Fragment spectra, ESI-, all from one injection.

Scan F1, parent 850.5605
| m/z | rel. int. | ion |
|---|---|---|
| 91.9707 | 10 |  |
| 91.9770 | 34 |  |
| 168.0446 | 7 |  |
| 224.0702 | 8 | C7H15NO5P- |
| 253.2180 | 33 | C16H29O2- |
| 259.2436 | 6 | C19H31- |
| 279.2334 | 71 | C18H31O2- |
| 281.2484 | 18 | C18H33O2- |
| 285.2590 | 8 | C21H33- |
| 301.2164 | 31 | C20H29O2- |
| 303.2332 | 100 | C20H31O2- |
| 329.2484 | 46 | C22H33O2- |
| 478.2972 | 5 | C23H45NO7P- |
| 790.5383 | 11 | C45H77NO8P- loss of C2H4O2 |
Call: [M+HCOO]- of PC 38:6, C46H80NO8P (rule-based lipid annotation). tR 8.1 min. CE 27.5.

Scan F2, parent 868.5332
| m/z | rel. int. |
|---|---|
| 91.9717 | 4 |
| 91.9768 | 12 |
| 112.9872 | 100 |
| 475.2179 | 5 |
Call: Ion formula C44H80NNaO12P-; adduct and structure open. Another ion of the same compound would help confirm this. tR 8.2 min. CE 27.5.

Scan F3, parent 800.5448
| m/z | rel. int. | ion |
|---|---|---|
| 91.9766 | 7 |  |
| 227.2021 | 7 | C14H27O2- |
| 255.2332 | 34 | C16H31O2- |
| 277.2173 | 100 | C18H29O2- |
| 279.2333 | 9 | C18H31O2- |
| 305.2485 | 21 | C20H33O2- |
| 480.3109 | 5 | C23H47NO7P- |
| 740.5261 | 6 | C41H75NO8P- loss of C2H4O2 |
Call: [M+HCOO]- of PC 16:0_18:3, C42H78NO8P (rule-based lipid annotation). tR 8.4 min. CE 27.5.

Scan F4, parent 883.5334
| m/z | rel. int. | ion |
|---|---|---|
| 78.9591 | 15 | O3P- |
| 91.9746 | 11 |  |
| 152.9968 | 29 | C3H6O5P- |
| 223.0021 | 18 | C6H8O7P- |
| 241.0127 | 70 | C6H10O8P- |
| 259.0219 | 9 |  |
| 259.2430 | 8 | C19H31- |
| 281.2490 | 100 | C18H33O2- |
| 297.0381 | 10 |  |
| 303.2330 | 96 | C20H31O2- |
| 417.2412 | 32 | C21H38O6P- |
| 579.2942 | 26 | C27H48O11P- |
| 597.3043 | 8 | C27H50O12P- |
| 883.5345 | 63 | precursor |
Call: PI 18:1_20:4, C47H81O13P, [M-H]-; phosphatidylinositol by its class-specific fragments. tR 7.9 min. CE 27.5.

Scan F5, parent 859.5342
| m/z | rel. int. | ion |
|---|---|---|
| 78.9598 | 13 | O3P- |
| 91.9769 | 22 |  |
| 152.9971 | 22 | C3H6O5P- |
| 223.0021 | 16 | C6H8O7P- |
| 241.0124 | 71 | C6H10O8P- |
| 255.2333 | 90 | C16H31O2- |
| 259.0227 | 7 | C6H12O9P- |
| 297.0386 | 10 | C9H14O9P- |
| 305.2486 | 100 | C20H33O2- |
| 391.2250 | 34 | C19H36O6P- |
| 441.2450 | 7 |  |
| 553.2789 | 20 | C25H46O11P- |
| 603.2964 | 7 | C29H48O11P- |
| 859.5345 | 79 | precursor |
Call: Head-group and chain ions give phosphatidylinositol: PI 16:0_20:3, C45H81O13P, [M-H]-. tR 8.6 min. CE 27.5.

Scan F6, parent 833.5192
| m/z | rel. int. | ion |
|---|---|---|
| 78.9596 | 11 | O3P- |
| 91.9772 | 26 |  |
| 152.9973 | 35 | C3H6O5P- |
| 182.8521 | 9 |  |
| 223.0029 | 19 |  |
| 241.0122 | 86 | C6H10O8P- |
| 251.1367 | 8 |  |
| 255.2330 | 91 | C16H31O2- |
| 279.2331 | 100 | C18H31O2- |
| 297.0382 | 16 | C9H14O9P- |
| 301.2962 | 9 |  |
| 391.2261 | 33 |  |
| 553.2808 | 29 | C25H46O11P- |
| 833.5183 | 95 | precursor |
Call: PI 16:0_18:2, C43H79O13P, [M-H]-; phosphatidylinositol by its class-specific fragments. tR 8.3 min. CE 27.5.

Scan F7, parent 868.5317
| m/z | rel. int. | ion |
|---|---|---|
| 61.9883 | 8 |  |
| 91.9760 | 22 |  |
| 112.9872 | 100 |  |
| 151.1434 | 5 |  |
| 441.0733 | 7 |  |
| 542.6356 | 6 |  |
| 581.0781 | 7 |  |
| 604.3905 | 6 | C34H54NO8- |
| 757.5735 | 5 |  |
Call: Ion formula C44H80NNaO12P-; adduct and structure open. Another ion of the same compound would help confirm this. tR 7.7 min. CE 27.5.

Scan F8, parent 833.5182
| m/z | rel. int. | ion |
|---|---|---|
| 78.9595 | 8 | O3P- |
| 91.9749 | 73 |  |
| 152.9970 | 32 | C3H6O5P- |
| 223.0019 | 22 | C6H8O7P- |
| 241.0130 | 64 |  |
| 253.2177 | 100 | C16H29O2- |
| 281.2482 | 83 | C18H33O2- |
| 297.0384 | 16 | C9H14O9P- |
| 389.2094 | 10 | C19H34O6P- |
| 397.1056 | 9 |  |
| 417.2414 | 25 |  |
| 551.2606 | 20 | C25H44O11P- |
| 579.2950 | 16 | C27H48O11P- |
| 833.5162 | 74 | precursor |
Call: [M-H]- of PI 16:1_18:1, C43H79O13P (rule-based lipid annotation). tR 7.9 min. CE 27.5.

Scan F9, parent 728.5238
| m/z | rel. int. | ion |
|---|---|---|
| 91.9765 | 20 |  |
| 183.8893 | 5 |  |
| 241.2178 | 32 | C15H29O2- |
| 279.2024 | 7 |  |
| 279.2328 | 100 | C18H31O2- |
Call: C40H75NO8P-; most likely C40H76NO8P as [M-H]-. No structure assigned. tR 8.3 min. CE 27.5.
Candidates for C40H76NO8P [M-H]-, with the chance of each: PE-NMe2(15:0/18:2(9Z,12Z)), CCCCCC=CCC=CCCCCCCCC(=O)OC(COC(=O)CCCCCCCCCCCCCC)COP(=O)(O)OCCN(C)C (18%); PE-NMe2(18:2(9Z,12Z)/15:0), CCCCCC=CCC=CCCCCCCCC(=O)OCC(COP(=O)(O)OCCN(C)C)OC(=O)CCCCCCCCCCCCCC (15%); something else (67%)

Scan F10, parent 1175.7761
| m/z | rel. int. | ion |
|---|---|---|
| 83.0144 | 21 | C4H3O2- |
| 91.9764 | 14 |  |
| 205.1605 | 70 | C14H21O- |
| 277.1813 | 12 | C17H25O3- |
| 303.1080 | 16 |  |
| 479.2664 | 16 |  |
| 521.2759 | 94 |  |
| 533.2756 | 8 |  |
| 697.4332 | 9 |  |
| 739.4434 | 100 |  |
| 751.4438 | 9 | C44H63O10- |
| 915.6003 | 13 | C56H83O10- |
| 957.6095 | 89 | C58H85O11- |
| 1175.7737 | 60 | precursor |
Call: C73H108O12, [M-H]-: Antioxidant 1010 or an isomer (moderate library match). CC(C)(C)c1cc(CCC(=O)OCC(COC(=O)CCc2cc(C(C)(C)C)c(O)c(C(C)(C)C)c2)(COC(=O)CCc2cc(C(C)(C)C)c(O)c(C(C)(C)C)c2)COC(=O)CCc2cc(C(C)(C)C)c(O)c(C(C)(C)C)c2)cc(C(C)(C)C)c1O. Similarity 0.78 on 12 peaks. tR 8.4 min. CE 27.5.

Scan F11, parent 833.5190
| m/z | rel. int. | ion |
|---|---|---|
| 65.0345 | 33 |  |
| 91.9732 | 100 |  |
| 112.1289 | 33 |  |
| 113.8863 | 37 |  |
| 241.0130 | 69 |  |
| 255.2331 | 100 | C16H31O2- |
| 279.2320 | 71 | C18H31O2- |
| 303.9053 | 38 |  |
| 391.2253 | 45 | C19H36O6P- |
| 413.1690 | 47 |  |
| 604.5917 | 40 |  |
| 742.4148 | 43 |  |
| 833.5126 | 75 | precursor |
Call: Level 3: PI 16:0_18:2 | C43H79O13P | [M-H]-. tR 8.6 min. CE 27.5.

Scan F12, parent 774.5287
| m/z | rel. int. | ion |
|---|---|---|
| 91.9734 | 6 |  |
| 227.2024 | 33 | C14H27O2- |
| 251.2027 | 8 | C16H27O2- |
| 253.2176 | 8 | C16H29O2- |
| 279.2332 | 100 | C18H31O2- |
| 452.2827 | 4 | C21H43NO7P- |
| 714.5071 | 5 | C39H73NO8P- loss of C2H4O2 |
Call: phosphatidylcholine; PC 14:0_18:2; C40H76NO8P; [M+HCOO]-. tR 7.9 min. CE 27.5.

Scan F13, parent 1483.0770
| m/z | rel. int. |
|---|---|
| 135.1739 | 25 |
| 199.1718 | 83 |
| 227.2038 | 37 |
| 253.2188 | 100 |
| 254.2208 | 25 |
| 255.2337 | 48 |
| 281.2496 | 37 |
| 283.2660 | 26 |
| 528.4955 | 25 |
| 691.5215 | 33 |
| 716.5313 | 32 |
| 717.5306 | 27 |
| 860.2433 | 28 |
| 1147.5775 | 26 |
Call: No confident match or formula. tR 8.7 min. CE 27.5.

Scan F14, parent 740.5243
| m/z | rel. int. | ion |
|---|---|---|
| 91.9773 | 16 |  |
| 147.1160 | 7 |  |
| 168.0434 | 10 | C4H11NO4P- |
| 227.2016 | 12 | C14H27O2- |
| 253.2180 | 20 | C16H29O2- |
| 255.2344 | 34 | C16H31O2- |
| 277.2176 | 100 | C18H29O2- |
| 279.2328 | 63 | C18H31O2- |
| 305.2487 | 30 | C20H33O2- |
| 358.3023 | 7 |  |
| 415.7616 | 7 |  |
| 438.3255 | 7 | C25H44NO5- |
| 689.6874 | 7 |  |
Call: C41H75NO8P-; most likely C41H76NO8P as [M-H]-. No structure assigned. Likely class: Glycerophospholipids. tR 8.1 min. CE 27.5.
Candidates for C41H76NO8P [M-H]-, with the chance of each: CCCCCC=CCC=CCCCCCCCC(=O)OCC(COP(=O)(O)OCCN(C)C)OC(=O)CCCCCCCC=CCCCCCC (13%); CCCCCC=CCC=CCCCCCCCC(=O)OC(COC(=O)CCCCCCCC=CCCCCCC)COP(=O)(O)OCCN(C)C (5%); something else (82%)

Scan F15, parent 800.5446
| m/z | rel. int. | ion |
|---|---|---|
| 91.9754 | 5 |  |
| 168.0445 | 7 | C4H11NO4P- |
| 224.0707 | 4 |  |
| 227.2030 | 12 | C14H27O2- |
| 253.2178 | 26 | C16H29O2- |
| 255.2331 | 37 | C16H31O2- |
| 277.2174 | 100 | C18H29O2- |
| 279.2329 | 66 | C18H31O2- |
| 305.2486 | 42 | C20H33O2- |
| 740.5223 | 10 | C41H75NO8P- loss of C2H4O2 |
Call: Fragments are those of a phosphatidylcholine. Mass fits PC 34:3, C42H78NO8P, as [M+HCOO]-. tR 8.1 min. CE 27.5.

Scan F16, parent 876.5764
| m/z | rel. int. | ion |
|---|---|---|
| 91.9751 | 20 |  |
| 168.0438 | 13 | C4H11NO4P- |
| 229.1957 | 9 | C17H25- |
| 281.2486 | 100 | C18H33O2- |
| 283.2429 | 46 | C21H31- |
| 303.2341 | 11 | C20H31O2- |
| 305.2510 | 10 | C20H33O2- |
| 327.2330 | 94 |  |
| 348.0624 | 4 |  |
| 397.3557 | 5 |  |
| 428.8746 | 4 |  |
| 506.3260 | 16 |  |
| 517.1954 | 4 |  |
| 841.4559 | 5 |  |
Call: Ion formula C49H83NO10P-; adduct and structure open. tR 8.7 min. CE 27.5.

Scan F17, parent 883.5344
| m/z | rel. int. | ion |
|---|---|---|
| 78.9594 | 11 | O3P- |
| 91.9727 | 27 |  |
| 91.9790 | 17 |  |
| 112.9867 | 11 |  |
| 152.9971 | 30 | C3H6O5P- |
| 223.0025 | 17 | C6H8O7P- |
| 241.0120 | 69 | C6H10O8P- |
| 281.2483 | 100 | C18H33O2- |
| 297.0383 | 17 | C9H14O9P- |
| 303.2327 | 92 | C20H31O2- |
| 417.2432 | 40 |  |
| 579.2924 | 31 | C27H48O11P- |
| 843.7404 | 11 |  |
| 883.5353 | 75 | precursor |
Call: [M-H]- of PI 18:1_20:4, C47H81O13P (rule-based lipid annotation). Double-bond positions are not determined. tR 8.3 min. CE 27.5.

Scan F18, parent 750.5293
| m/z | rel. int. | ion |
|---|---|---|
| 168.0439 | 5 | C4H11NO4P- |
| 199.1713 | 8 | C12H23O2- |
| 227.2023 | 100 | C14H27O2- |
| 255.2333 | 90 | C16H31O2- |
| 690.5063 | 10 | C37H73NO8P- loss of C2H4O2 |
Call: PC 14:0_16:0, C38H76NO8P, [M+HCOO]-; phosphatidylcholine by its class-specific fragments. The spectrum gives chain length, not branching or attachment site. tR 8.6 min. CE 27.5.

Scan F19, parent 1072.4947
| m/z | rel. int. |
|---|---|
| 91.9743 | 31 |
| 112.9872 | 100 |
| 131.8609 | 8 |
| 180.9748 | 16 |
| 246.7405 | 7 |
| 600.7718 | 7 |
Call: Not annotated. tR 8.3 min. CE 27.5.

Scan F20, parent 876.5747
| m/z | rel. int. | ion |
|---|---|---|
| 91.9732 | 43 |  |
| 91.9797 | 12 |  |
| 116.9378 | 6 |  |
| 124.0335 | 6 |  |
| 168.0445 | 9 | C4H11NO4P- |
| 303.2322 | 54 | C20H31O2- |
| 305.2487 | 100 | C20H33O2- |
Call: Ion formula C49H83NO10P-; adduct and structure open. Likely class: Glycerophospholipids. tR 8.0 min. CE 27.5.

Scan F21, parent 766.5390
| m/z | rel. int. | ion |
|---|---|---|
| 91.9776 | 9 |  |
| 168.0444 | 6 | C4H11NO4P- |
| 253.2174 | 7 | C16H29O2- |
| 277.2171 | 19 | C18H29O2- |
| 279.2330 | 100 | C18H31O2- |
| 281.2479 | 13 | C18H33O2- |
| 303.2334 | 13 | C20H31O2- |
| 305.2496 | 15 | C20H33O2- |
Call: C43H77NO8P-; most likely C43H78NO8P as [M-H]-. No structure assigned. Likely class: Glycerophospholipids. tR 8.3 min. CE 27.5.
Candidates, with the chance of each: CCCCCC=CCC=CCCCCCCCC(=O)OCC(COP(=O)(O)OCCN(C)C)OC(=O)CCCCCCCC=CCC=CCCCCC as [M-H]- (30%); CCCCCC=CCC=CCCCCCCCC(=O)OCC(OC(=O)CCCCCCCC=CCC=CCCCCC)OP(=O)(O)OCC[N+](C)(C)C as [M-H]- (14%); something else (56%)

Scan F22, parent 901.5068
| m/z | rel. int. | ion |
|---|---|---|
| 78.9592 | 10 | O3P- |
| 91.9719 | 11 |  |
| 91.9773 | 14 |  |
| 152.9971 | 12 |  |
| 241.0120 | 30 |  |
| 255.2330 | 45 | C16H31O2- |
| 279.2336 | 55 |  |
| 303.2324 | 19 |  |
| 305.2476 | 23 |  |
| 306.2521 | 11 |  |
| 327.2328 | 11 |  |
| 391.2243 | 28 |  |
| 553.2839 | 20 |  |
| 833.5178 | 100 |  |
Call: Lipid PI 34:2 (C43H79O13P, [M-H+HCOONa]-); chains and positions are not fixed. Another ion of the same compound would help confirm this. tR 8.2 min. CE 27.5.

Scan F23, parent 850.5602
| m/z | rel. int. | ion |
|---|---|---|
| 168.0439 | 5 | C4H11NO4P- |
| 224.0698 | 4 | C7H15NO5P- |
| 259.2432 | 8 | C19H31- |
| 279.2331 | 86 | C18H31O2- |
| 303.2332 | 100 | C20H31O2- |
| 504.3097 | 6 | C25H47NO7P- |
| 790.5412 | 6 | C45H77NO8P- loss of C2H4O2 |
Call: PC 18:2_20:4, C46H80NO8P, [M+HCOO]-; phosphatidylcholine by its class-specific fragments. tR 7.7 min. CE 27.5.

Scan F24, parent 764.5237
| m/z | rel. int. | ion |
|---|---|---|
| 78.9594 | 30 | O3P- |
| 91.9722 | 8 |  |
| 91.9781 | 11 |  |
| 168.0442 | 100 | C4H11NO4P- |
| 169.0477 | 10 |  |
| 227.2024 | 12 | C14H27O2- |
| 255.2331 | 47 | C16H31O2- |
| 257.2278 | 14 | C19H29- |
| 301.2172 | 46 | C20H29O2- |
| 329.2485 | 11 | C22H33O2- |
| 480.3117 | 6 | C23H47NO7P- |
| 552.6285 | 6 |  |
| 682.5464 | 6 | C43H72NO5- loss of H3O3P |
| 704.5435 | 81 |  |
Call: C43H75NO8P-; most likely C43H76NO8P as [M-H]-. No structure assigned. Likely class: Glycerophospholipids. tR 7.8 min. CE 27.5.

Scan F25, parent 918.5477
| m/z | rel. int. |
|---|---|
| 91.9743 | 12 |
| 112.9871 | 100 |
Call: Ion formula C48H82NNaO12P-; adduct and structure open. Another ion of the same compound would help confirm this. tR 7.7 min. CE 27.5.

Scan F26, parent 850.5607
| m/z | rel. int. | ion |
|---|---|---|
| 91.9763 | 6 |  |
| 168.0441 | 7 | C4H11NO4P- |
| 224.0712 | 6 |  |
| 229.1968 | 8 | C17H25- |
| 255.2335 | 100 | C16H31O2- |
| 283.2431 | 43 | C21H31- |
| 327.2332 | 92 |  |
| 480.3092 | 15 | C23H47NO7P- |
| 790.5365 | 7 | C45H77NO8P- loss of C2H4O2 |
Call: PC 16:0_22:6, C46H80NO8P, [M+HCOO]-; phosphatidylcholine by its class-specific fragments. tR 8.4 min. CE 27.5.

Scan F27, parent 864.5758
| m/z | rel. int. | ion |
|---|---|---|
| 73.9896 | 7 | CNO3- |
| 91.9728 | 40 |  |
| 91.9790 | 19 |  |
| 178.0776 | 8 |  |
| 246.8147 | 9 |  |
| 255.2334 | 85 | C16H31O2- |
| 283.2429 | 57 | C21H31- |
| 327.2331 | 100 |  |
| 365.9153 | 8 |  |
| 603.6544 | 11 |  |
| 716.3043 | 9 |  |
| 735.0645 | 9 |  |
Call: Tentative composition C48H83NO10P-. tR 8.4 min. CE 27.5.

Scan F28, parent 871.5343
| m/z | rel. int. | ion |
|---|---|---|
| 91.9771 | 51 |  |
| 152.9968 | 21 | C3H6O5P- |
| 223.0019 | 20 | C6H8O7P- |
| 241.0129 | 42 | C6H10O8P- |
| 269.2492 | 86 | C17H33O2- |
| 299.2589 | 13 | C18H35O3- |
| 303.2331 | 100 | C20H31O2- |
| 312.8883 | 10 |  |
| 405.2415 | 23 |  |
| 567.2963 | 21 | C26H48O11P- |
| 639.0239 | 10 |  |
| 772.8439 | 10 |  |
| 784.3536 | 11 |  |
| 871.5254 | 53 |  |
Call: Fragments are those of a phosphatidylinositol. Mass fits PI 17:0_20:4, C46H81O13P, as [M-H]-. tR 8.7 min. CE 27.5.

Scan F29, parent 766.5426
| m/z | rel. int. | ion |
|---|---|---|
| 91.9723 | 35 |  |
| 91.9788 | 32 |  |
| 152.9974 | 14 | C3H6O5P- |
| 227.2026 | 36 | C14H27O2- |
| 253.2184 | 38 | C16H29O2- |
| 255.2332 | 44 | C16H31O2- |
| 277.2169 | 24 | C18H29O2- |
| 279.2337 | 41 | C18H31O2- |
| 281.2490 | 87 | C18H33O2- |
| 283.7442 | 10 |  |
| 303.2337 | 100 | C20H31O2- |
| 305.2492 | 23 | C20H33O2- |
| 515.0610 | 9 |  |
| 766.5356 | 13 | precursor |
Call: Lipid PE 38:4 (C43H78NO8P, [M-H]-); chains and positions are not fixed. tR 8.6 min. CE 27.5.

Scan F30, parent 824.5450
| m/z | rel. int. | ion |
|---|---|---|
| 91.9731 | 10 |  |
| 91.9785 | 8 |  |
| 168.0442 | 9 | C4H11NO4P- |
| 224.0698 | 5 | C7H15NO5P- |
| 227.2025 | 20 | C14H27O2- |
| 253.2178 | 12 | C16H29O2- |
| 255.2333 | 71 | C16H31O2- |
| 257.2285 | 26 | C19H29- |
| 301.2175 | 100 | C20H29O2- |
| 303.2333 | 27 | C20H31O2- |
| 329.2497 | 17 | C22H33O2- |
| 480.3100 | 12 | C23H47NO7P- |
| 764.5177 | 9 |  |
Call: Level 3: PC 16:0_20:5 | C44H78NO8P | [M+HCOO]-. tR 8.0 min. CE 27.5.

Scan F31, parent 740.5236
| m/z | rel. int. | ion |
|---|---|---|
| 168.0444 | 5 | C4H11NO4P- |
| 253.2178 | 48 | C16H29O2- |
| 279.2331 | 100 | C18H31O2- |
Call: C41H75NO8P-; most likely C41H76NO8P as [M-H]-. No structure assigned. Likely class: Glycerophospholipids. tR 7.7 min. CE 27.5.

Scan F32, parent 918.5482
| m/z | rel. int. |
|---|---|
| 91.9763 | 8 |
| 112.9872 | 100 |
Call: Ion formula C48H82NNaO12P-; adduct and structure open. Another ion of the same compound would help confirm this. tR 8.4 min. CE 27.5.

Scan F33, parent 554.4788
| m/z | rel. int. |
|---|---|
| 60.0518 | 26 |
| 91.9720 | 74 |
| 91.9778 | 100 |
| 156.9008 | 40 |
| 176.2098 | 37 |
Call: No confident match or formula. tR 8.6 min. CE 27.5.

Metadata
Source: Mus musculus
Instrument: Thermo Q Exactive Orbitrap
Study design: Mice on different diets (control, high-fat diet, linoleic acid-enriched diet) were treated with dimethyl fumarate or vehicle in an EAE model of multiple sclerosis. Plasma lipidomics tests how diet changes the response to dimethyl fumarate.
Sample: treatment: vehicle; material: blood plasma; medium: linoleic acid-enriched diet; sample source: Plasma; diet: LA
Dataset: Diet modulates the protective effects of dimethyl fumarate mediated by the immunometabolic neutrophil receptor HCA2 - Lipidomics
